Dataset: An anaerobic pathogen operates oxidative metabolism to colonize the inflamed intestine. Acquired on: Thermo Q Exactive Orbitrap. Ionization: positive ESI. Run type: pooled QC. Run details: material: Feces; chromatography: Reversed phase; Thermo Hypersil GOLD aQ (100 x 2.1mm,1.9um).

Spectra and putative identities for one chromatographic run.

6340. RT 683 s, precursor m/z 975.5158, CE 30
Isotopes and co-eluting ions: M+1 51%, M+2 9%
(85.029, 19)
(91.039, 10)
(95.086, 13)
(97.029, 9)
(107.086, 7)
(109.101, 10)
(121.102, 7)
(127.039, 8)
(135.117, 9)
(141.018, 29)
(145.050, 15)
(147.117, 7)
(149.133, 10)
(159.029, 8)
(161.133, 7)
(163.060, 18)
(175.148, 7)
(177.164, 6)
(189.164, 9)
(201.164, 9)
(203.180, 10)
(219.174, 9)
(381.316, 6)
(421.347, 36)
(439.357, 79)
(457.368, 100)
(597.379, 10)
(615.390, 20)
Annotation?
Likely formula C48H78O20 ([M+H]+, ion C48H79O20+). (p = 0.93).
Fragment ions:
  615.390 C36H55O8+
  597.379 C36H53O7+
  457.368 C30H49O3+
  439.357 C30H47O2+
  421.347 C30H45O+
  381.316 C27H41O+
  219.174 C15H23O+
  203.180 C15H23+
  201.164 C15H21+
  189.164 C14H21+
  177.164 C13H21+
  175.148 C13H19+
  163.060 C6H11O5+
  161.133 C12H17+
  159.029 C6H7O5+
  149.133 C11H17+
  147.117 C11H15+
  145.050 C6H9O4+
  141.018 C6H5O4+
  135.117 C10H15+
  127.039 C6H7O3+
  121.102 C9H13+
  109.101 C8H13+
  107.086 C8H11+
  97.029 C5H5O2+
  95.086 C7H11+
  91.039 C3H7O3+
  85.029 C4H5O2+

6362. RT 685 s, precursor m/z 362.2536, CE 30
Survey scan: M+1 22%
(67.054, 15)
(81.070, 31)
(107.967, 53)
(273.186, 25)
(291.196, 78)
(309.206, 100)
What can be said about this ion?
Likely formula C18H32O6 ([M+NH4]+, ion C18H36NO6+). (p = 0.96).
Chance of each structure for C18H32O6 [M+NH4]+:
  delta14-9-PhytoF, CCC(O)C=CC(O)C1CC(O)C(CCCCCCCC(=O)O)O1 (6%)
  delta14-10-PhytoF, CCC(O)C=CC1OC(C(O)CCCCCCCC(=O)O)CC1O (5%)
  something else (89%)
Fragment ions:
  309.206 C18H29O4+ (loss of 2 H2O + NH3)
  291.196 C18H27O3+ (loss of H9NO3)
  273.186 C18H25O2+ (loss of H11NO4)
  81.070 C6H9+
  67.054 C5H7+

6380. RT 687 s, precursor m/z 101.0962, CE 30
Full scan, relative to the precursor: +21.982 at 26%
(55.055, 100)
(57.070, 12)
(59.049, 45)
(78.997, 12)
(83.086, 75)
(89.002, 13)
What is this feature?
Likely formula C6H12O ([M+H]+, ion C6H13O+). (p = 0.88).
Chance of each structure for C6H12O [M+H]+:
  Ethyl isopropyl ketone, CCC(=O)C(C)C (12%)
  Methyl isobutyl ketone, CC(=O)CC(C)C (3%)
  something else (85%)
Fragment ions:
  83.086 C6H11+ (loss of H2O)
  59.049 C3H7O+ (loss of C3H6)
  57.070 C4H9+ (loss of C2H4O)
  55.055 C4H7+ (loss of C2H6O)

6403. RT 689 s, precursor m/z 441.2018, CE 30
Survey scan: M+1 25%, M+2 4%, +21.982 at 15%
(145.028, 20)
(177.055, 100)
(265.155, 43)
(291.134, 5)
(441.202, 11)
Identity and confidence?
Level 3: C24H28N2O6 | [M+H]+ | Diferuloyl putrescine or isomer | C(CCCNC(=O)C=Cc1ccc(O)c(OC)c1)NC(=O)C=Cc1ccc(O)c(OC)c1. Belongs to Benzenoids / Phenols.
Fragment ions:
  441.202 precursor
  291.134 C15H19N2O4+
  265.155 C14H21N2O3+
  177.055 C10H9O3+
  145.028 C9H5O2+

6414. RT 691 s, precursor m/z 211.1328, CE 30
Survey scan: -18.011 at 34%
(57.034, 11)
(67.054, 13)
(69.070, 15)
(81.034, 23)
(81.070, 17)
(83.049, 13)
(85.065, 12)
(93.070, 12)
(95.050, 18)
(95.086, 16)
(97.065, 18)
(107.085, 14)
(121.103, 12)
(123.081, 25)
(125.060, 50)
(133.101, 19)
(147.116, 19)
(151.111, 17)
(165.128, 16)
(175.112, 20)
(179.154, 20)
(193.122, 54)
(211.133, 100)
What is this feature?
Ion formula C12H19O3+; adduct and structure open. (p = 1.00).
Fragment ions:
  211.133 precursor
  193.122 C12H17O2+ (loss of H2O)
  175.112 C12H15O+ (loss of 2 H2O)
  165.128 C11H17O+ (loss of CH2O2)
  147.116 C11H15+ (loss of CH2O2 + H2O)
  133.101 C10H13+ (loss of C2H6O3)
  125.060 C7H9O2+ (loss of C5H10O)
  123.081 C8H11O+ (loss of C4H8O2)
  107.085 C8H11+
  97.065 C6H9O+
  95.086 C7H11+
  95.050 C6H7O+
  93.070 C7H9+
  85.065 C5H9O+
  83.049 C5H7O+
  81.070 C6H9+
  81.034 C5H5O+
  69.070 C5H9+
  67.054 C5H7+
  57.034 C3H5O+

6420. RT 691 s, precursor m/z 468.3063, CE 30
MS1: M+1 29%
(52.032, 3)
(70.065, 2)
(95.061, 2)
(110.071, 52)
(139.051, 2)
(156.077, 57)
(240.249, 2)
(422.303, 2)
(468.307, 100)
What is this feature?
Likely formula C24H41N3O6 ([M+H]+, ion C24H42N3O6+). Likely class: Carboxylic acids and derivatives. (p = 0.95).
Fragment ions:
  468.307 precursor
  156.077 C6H10N3O2+
  110.071 C5H8N3+

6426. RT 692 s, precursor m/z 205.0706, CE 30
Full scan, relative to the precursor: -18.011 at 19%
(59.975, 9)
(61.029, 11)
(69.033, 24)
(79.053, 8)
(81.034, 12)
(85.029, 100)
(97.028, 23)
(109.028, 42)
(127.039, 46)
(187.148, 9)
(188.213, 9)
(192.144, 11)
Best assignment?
Ion formula C8H13O6+; adduct and structure open. (p = 1.00).
Fragment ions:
  127.039 C6H7O3+ (loss of C2H6O3)
  109.028 C6H5O2+ (loss of C2H8O4)
  97.028 C5H5O2+
  85.029 C4H5O2+
  81.034 C5H5O+
  69.033 C4H5O+
  61.029 C2H5O2+

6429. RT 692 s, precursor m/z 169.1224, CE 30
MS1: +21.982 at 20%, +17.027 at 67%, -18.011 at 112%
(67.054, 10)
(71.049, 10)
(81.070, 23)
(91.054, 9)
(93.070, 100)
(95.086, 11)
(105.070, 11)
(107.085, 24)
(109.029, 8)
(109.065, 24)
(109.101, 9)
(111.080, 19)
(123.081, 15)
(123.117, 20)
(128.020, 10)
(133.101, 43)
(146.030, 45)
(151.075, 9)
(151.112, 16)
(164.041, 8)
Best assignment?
Likely formula C10H16O2 ([M+H]+, ion C10H17O2+). Likely class: Lactones. (p = 0.97).
Fragment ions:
  151.112 C10H15O+ (loss of H2O)
  133.101 C10H13+ (loss of 2 H2O)
  123.117 C9H15+ (loss of CH2O2)
  123.081 C8H11O+ (loss of C2H6O)
  111.080 C7H11O+ (loss of C3H6O)
  109.101 C8H13+ (loss of C2H4O2)
  109.065 C7H9O+ (loss of C3H8O)
  107.085 C8H11+ (loss of C2H6O2)
  105.070 C8H9+ (loss of C2H8O2)
  95.086 C7H11+ (loss of C3H6O2)
  93.070 C7H9+ (loss of C3H8O2)
  91.054 C7H7+ (loss of C3H10O2)
  81.070 C6H9+ (loss of C4H8O2)
  71.049 C4H7O+ (loss of C6H10O)
  67.054 C5H7+

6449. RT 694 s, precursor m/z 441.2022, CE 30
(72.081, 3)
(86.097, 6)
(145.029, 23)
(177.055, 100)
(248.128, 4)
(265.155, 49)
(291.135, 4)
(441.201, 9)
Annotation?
Tentative: Diferuloyl putrescine (C24H28N2O6, [M+H]+), COc1cc(C=CC(=O)NCCCCNC(=O)C=Cc2ccc(O)c(OC)c2)ccc1O, or a close isomer. (Benzenoids / Phenols).
Fragment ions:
  441.201 precursor
  291.135 C15H19N2O4+
  265.155 C14H21N2O3+
  248.128 C14H18NO3+
  177.055 C10H9O3+
  145.029 C9H5O2+

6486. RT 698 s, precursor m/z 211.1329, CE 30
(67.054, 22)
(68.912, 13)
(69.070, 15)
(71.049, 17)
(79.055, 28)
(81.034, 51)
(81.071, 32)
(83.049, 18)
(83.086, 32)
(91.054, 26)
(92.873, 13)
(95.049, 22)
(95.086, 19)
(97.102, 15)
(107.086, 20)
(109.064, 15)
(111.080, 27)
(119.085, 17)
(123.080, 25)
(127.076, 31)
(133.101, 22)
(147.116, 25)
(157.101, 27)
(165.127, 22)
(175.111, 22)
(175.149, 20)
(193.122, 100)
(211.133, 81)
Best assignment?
Ion formula C12H19O3+; adduct and structure open. (p = 1.00).
Fragment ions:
  211.133 precursor
  193.122 C12H17O2+ (loss of H2O)
  175.111 C12H15O+ (loss of 2 H2O)
  165.127 C11H17O+ (loss of CH2O2)
  157.101 C12H13+ (loss of 3 H2O)
  147.116 C11H15+ (loss of CH2O2 + H2O)
  133.101 C10H13+ (loss of C2H6O3)
  127.076 C7H11O2+ (loss of C5H8O)
  123.080 C8H11O+ (loss of C4H8O2)
  119.085 C9H11+ (loss of C3H8O3)
  111.080 C7H11O+
  109.064 C7H9O+
  107.086 C8H11+
  95.086 C7H11+
  95.049 C6H7O+
  91.054 C7H7+
  83.086 C6H11+
  83.049 C5H7O+
  81.071 C6H9+
  81.034 C5H5O+
  79.055 C6H7+
  71.049 C4H7O+
  69.070 C5H9+
  67.054 C5H7+

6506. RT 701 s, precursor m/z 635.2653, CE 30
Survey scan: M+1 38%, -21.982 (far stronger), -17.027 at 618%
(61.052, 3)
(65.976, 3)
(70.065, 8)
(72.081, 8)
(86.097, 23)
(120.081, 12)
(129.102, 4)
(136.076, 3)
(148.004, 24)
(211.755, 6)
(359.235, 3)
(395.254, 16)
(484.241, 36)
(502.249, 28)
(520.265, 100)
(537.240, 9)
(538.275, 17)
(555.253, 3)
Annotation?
Ion formula C26H48N2NaO10S2+; adduct and structure open. Another ion of the same compound would help confirm this. (p = 0.94).
Fragment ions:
  502.249 C24H40NO8S+
  484.241 C21H42NO7S2+
  148.004 C2H7NNaO3S+
  129.102 C6H13N2O+
  120.081 C8H10N+
  86.097 C5H12N+
  72.081 C4H10N+
  70.065 C4H8N+

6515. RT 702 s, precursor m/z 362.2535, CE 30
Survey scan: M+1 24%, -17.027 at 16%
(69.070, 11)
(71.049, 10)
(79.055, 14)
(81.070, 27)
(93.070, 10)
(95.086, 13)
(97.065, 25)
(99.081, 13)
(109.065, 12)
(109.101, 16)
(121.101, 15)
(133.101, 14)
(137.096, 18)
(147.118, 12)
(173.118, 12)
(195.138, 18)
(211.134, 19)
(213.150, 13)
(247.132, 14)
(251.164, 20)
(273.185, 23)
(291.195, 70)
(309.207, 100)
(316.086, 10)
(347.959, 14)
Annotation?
Likely formula C18H32O6 ([M+NH4]+, ion C18H36NO6+). (p = 0.97).
Fragment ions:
  309.207 C18H29O4+ (loss of 2 H2O + NH3)
  291.195 C18H27O3+ (loss of H9NO3)
  273.185 C18H25O2+ (loss of H11NO4)
  251.164 C15H23O3+
  195.138 C12H19O2+
  173.118 C9H17O3+
  147.118 C11H15+
  137.096 C9H13O+
  133.101 C10H13+
  121.101 C9H13+
  109.101 C8H13+
  109.065 C7H9O+
  99.081 C6H11O+
  97.065 C6H9O+
  95.086 C7H11+
  93.070 C7H9+
  81.070 C6H9+
  79.055 C6H7+
  71.049 C4H7O+
  69.070 C5H9+

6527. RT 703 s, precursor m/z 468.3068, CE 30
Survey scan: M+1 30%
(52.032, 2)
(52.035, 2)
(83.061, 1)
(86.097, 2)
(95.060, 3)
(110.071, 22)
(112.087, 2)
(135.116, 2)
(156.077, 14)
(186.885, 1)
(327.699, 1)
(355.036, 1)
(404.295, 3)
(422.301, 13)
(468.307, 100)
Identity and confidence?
Likely formula C24H41N3O6 ([M+H]+, ion C24H42N3O6+). Likely class: Carboxylic acids and derivatives. (p = 0.91).
Fragment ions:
  468.307 precursor
  422.301 C23H40N3O4+ (loss of CH2O2)
  156.077 C6H10N3O2+
  135.116 C10H15+
  112.087 C5H10N3+
  110.071 C5H8N3+
  95.060 C5H7N2+
  86.097 C5H12N+
  83.061 C4H7N2+

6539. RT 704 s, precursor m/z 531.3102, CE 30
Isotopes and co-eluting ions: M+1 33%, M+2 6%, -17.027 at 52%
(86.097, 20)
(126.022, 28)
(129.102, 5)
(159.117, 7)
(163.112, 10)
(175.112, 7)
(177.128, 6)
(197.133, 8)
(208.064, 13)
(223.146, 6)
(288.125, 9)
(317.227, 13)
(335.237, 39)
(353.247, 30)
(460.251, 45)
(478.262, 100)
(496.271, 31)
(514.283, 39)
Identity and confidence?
Likely formula C26H43NO7S ([M+NH4]+, ion C26H47N2O7S+). Likely class: Steroids and steroid derivatives. (p = 0.91).
Chance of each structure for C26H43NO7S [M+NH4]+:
  CC(CCC(=O)NCCS(=O)(=O)O)C1CCC2C3C(=O)C(O)C4CC(O)CCC4(C)C3CCC12C (in silico) (14%)
  7-oxo-taurodeoxycholate, CC(CCC(=O)NCCS(=O)(=O)O)C1CCC2C3C(=O)CC4CC(O)CCC4(C)C3CC(O)C12C (14%)
  something else (72%)
Fragment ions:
  514.283 C26H44NO7S+ (loss of NH3)
  478.262 C26H40NO5S+ (loss of 2 H2O + NH3)
  460.251 C26H38NO4S+ (loss of H9NO3)
  317.227 C24H29+
  208.064 C7H14NO4S+
  197.133 C15H17+
  177.128 C12H17O+
  175.112 C12H15O+
  163.112 C11H15O+
  159.117 C12H15+
  129.102 C6H13N2O+
  126.022 C2H8NO3S+
  86.097 C5H12N+

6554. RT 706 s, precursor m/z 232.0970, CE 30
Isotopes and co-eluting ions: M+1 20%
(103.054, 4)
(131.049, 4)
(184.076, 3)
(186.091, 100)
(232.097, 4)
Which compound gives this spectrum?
Ion formula C13H14NO3+; adduct and structure open. Likely class: Carboxylic acids and derivatives. (p = 0.99).
Chance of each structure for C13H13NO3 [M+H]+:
  2-(furan-2-ylamino)-3-phenylpropanoic acid, O=C(O)C(Cc1ccccc1)Nc1ccco1 (8%)
  O=C(O)C(Cc1ccccc1)N1CC=CC1=O (in silico) (4%)
  something else (88%)
Fragment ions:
  232.097 precursor
  186.091 C12H12NO+ (loss of CH2O2)

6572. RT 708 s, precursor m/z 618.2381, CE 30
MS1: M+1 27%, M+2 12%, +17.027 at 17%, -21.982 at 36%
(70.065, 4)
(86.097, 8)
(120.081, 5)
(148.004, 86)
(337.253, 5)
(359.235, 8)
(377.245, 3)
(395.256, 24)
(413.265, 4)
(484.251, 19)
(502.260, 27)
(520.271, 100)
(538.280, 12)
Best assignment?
Likely formula C26H45NO10S2 ([M+Na]+, ion C26H45NNaO10S2+). Likely class: Steroids and steroid derivatives. (p = 0.92).
Chance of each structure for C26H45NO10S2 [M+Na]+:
  3-Sulfocholyltaurine, CC(CCC(=O)NCCS(=O)(=O)O)C1CCC2C3C(O)CC4CC(OS(=O)(=O)O)CCC4(C)C3CC(O)C12C (8%)
  CC(CCC(=O)NCCS(=O)(=O)O)C1CCC2C3C(OS(=O)(=O)O)C(O)C4CC(O)CCC4(C)C3CCC12C (3%)
  something else (89%)
Fragment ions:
  538.280 C26H45NNaO7S+ (loss of SO3)
  520.271 C26H43NNaO6S+ (loss of H2O4S)
  502.260 C25H42O8S+•
  484.251 C22H39NNaO9+
  120.081 C8H10N+
  86.097 C5H12N+

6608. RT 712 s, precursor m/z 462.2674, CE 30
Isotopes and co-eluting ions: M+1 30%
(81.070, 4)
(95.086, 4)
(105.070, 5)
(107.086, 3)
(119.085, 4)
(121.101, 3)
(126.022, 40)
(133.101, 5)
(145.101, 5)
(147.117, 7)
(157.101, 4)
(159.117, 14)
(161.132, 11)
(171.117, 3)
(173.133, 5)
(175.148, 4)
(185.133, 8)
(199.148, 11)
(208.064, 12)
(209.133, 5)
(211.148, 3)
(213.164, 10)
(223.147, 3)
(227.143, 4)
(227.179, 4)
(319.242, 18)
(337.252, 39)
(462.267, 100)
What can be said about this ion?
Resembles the [M+H-2H2O]+ spectrum of taurohyocholic acid (CC(CCC(=O)NCCS(=O)(=O)O)C1CCC2C3C(O)C(O)C4CC(O)CCC4(C)C3CCC12C, m/z 480.2778); the precursor differs by -H2O. Ion formula C26H40NO4S+. The scaffold is a hypothesis.
Fragment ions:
  462.267 precursor
  337.252 C24H33O+
  319.242 C24H31+
  227.179 C17H23+
  227.143 C16H19O+
  223.147 C17H19+
  213.164 C16H21+
  209.133 C16H17+
  208.064 C7H14NO4S+
  199.148 C15H19+
  185.133 C14H17+
  175.148 C13H19+
  173.133 C13H17+
  171.117 C13H15+
  161.132 C12H17+
  159.117 C12H15+
  157.101 C12H13+
  147.117 C11H15+
  145.101 C11H13+
  133.101 C10H13+
  126.022 C2H8NO3S+
  121.101 C9H13+
  119.085 C9H11+
  107.086 C8H11+
  105.070 C8H9+
  95.086 C7H11+
  81.070 C6H9+

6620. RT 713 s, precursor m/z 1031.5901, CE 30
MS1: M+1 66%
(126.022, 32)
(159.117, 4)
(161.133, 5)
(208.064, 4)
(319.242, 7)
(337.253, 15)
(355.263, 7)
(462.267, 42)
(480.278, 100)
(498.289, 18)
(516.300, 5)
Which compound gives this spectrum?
Ion formula C52H91N2O14S2+; adduct and structure open. Likely class: Steroids and steroid derivatives. (p = 1.00).
Chance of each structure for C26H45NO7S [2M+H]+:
  taurohyocholic acid, CC(CCC(=O)NCCS(=O)(=O)O)C1CCC2C3C(O)C(O)C4CC(O)CCC4(C)C3CCC12C (30%)
  something else (70%)
Fragment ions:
  516.300 C26H46NO7S+
  498.289 C26H44NO6S+
  480.278 C26H42NO5S+
  462.267 C26H40NO4S+
  355.263 C24H35O2+
  161.133 C12H17+
  159.117 C12H15+
  126.022 C2H8NO3S+

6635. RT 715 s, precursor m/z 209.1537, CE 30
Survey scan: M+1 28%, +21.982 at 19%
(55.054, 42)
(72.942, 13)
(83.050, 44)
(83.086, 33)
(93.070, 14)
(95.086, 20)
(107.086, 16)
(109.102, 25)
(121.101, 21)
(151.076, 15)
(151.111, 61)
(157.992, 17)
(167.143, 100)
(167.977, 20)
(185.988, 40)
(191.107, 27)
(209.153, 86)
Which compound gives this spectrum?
Ion formula C13H21O2+; adduct and structure open. (p = 0.97).
Fragment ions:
  209.153 precursor
  167.143 C11H19O+ (loss of C2H2O)
  151.111 C10H15O+ (loss of C3H6O)
  151.076 C9H11O2+ (loss of C4H10)
  121.101 C9H13+ (loss of C4H8O2)
  109.102 C8H13+
  107.086 C8H11+
  95.086 C7H11+
  93.070 C7H9+
  83.086 C6H11+
  83.050 C5H7O+
  55.054 C4H7+

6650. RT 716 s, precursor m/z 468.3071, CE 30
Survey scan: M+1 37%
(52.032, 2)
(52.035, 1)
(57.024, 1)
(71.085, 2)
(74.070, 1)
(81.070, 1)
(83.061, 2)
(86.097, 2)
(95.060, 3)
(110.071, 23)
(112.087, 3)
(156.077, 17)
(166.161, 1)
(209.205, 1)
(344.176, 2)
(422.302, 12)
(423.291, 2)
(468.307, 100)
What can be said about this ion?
Likely formula C24H41N3O6 ([M+H]+, ion C24H42N3O6+). Likely class: Carboxylic acids and derivatives. (p = 0.91).
Fragment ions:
  468.307 precursor
  422.302 C23H40N3O4+ (loss of CH2O2)
  156.077 C6H10N3O2+
  112.087 C5H10N3+
  110.071 C5H8N3+
  95.060 C5H7N2+
  86.097 C5H12N+
  83.061 C4H7N2+
  81.070 C6H9+
  71.085 C5H11+

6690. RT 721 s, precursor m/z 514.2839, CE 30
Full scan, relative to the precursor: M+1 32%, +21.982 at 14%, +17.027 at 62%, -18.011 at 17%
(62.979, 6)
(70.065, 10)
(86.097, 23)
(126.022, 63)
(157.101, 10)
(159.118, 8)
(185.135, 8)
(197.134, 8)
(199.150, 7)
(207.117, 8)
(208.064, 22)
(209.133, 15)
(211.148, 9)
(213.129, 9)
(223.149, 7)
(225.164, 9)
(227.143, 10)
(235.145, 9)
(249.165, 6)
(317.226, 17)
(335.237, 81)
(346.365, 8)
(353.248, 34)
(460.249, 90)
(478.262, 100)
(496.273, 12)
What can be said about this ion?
Ion formula C26H44NO7S+; adduct and structure open. Likely class: Steroids and steroid derivatives. (p = 1.00).
Fragment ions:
  496.273 C26H42NO6S+ (loss of H2O)
  478.262 C26H40NO5S+ (loss of 2 H2O)
  460.249 C23H40O7S+•
  353.248 C24H33O2+
  335.237 C24H31O+
  317.226 C24H29+
  227.143 C16H19O+
  225.164 C17H21+
  223.149 C17H19+
  211.148 C16H19+
  209.133 C16H17+
  208.064 C7H14NO4S+
  207.117 C16H15+
  159.118 C12H15+
  157.101 C12H13+
  126.022 C2H8NO3S+
  86.097 C5H12N+
  70.065 C4H8N+

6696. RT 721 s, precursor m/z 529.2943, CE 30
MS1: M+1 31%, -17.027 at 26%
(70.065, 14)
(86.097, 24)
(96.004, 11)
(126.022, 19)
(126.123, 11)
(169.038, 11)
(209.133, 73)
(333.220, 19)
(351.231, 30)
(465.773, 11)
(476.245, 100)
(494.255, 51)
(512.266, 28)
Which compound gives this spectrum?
Likely formula C26H41NO7S ([M+NH4]+, ion C26H45N2O7S+). Likely class: Steroids and steroid derivatives. (p = 0.93).
Chance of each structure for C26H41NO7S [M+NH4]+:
  CC(CCC(=O)NCCS(=O)(=O)O)C1CCC2C3C(=O)CC4CC(=O)CCC4(C)C3CC(O)C12C (in silico) (13%)
  something else (87%)
Fragment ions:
  476.245 C26H38NO5S+ (loss of 2 H2O + NH3)
  333.220 C16H33N2O3S+
  169.038 C7H7NO4+•
  126.022 C2H8NO3S+
  96.004 C5H4S+•
  86.097 C5H12N+
  70.065 C4H8N+
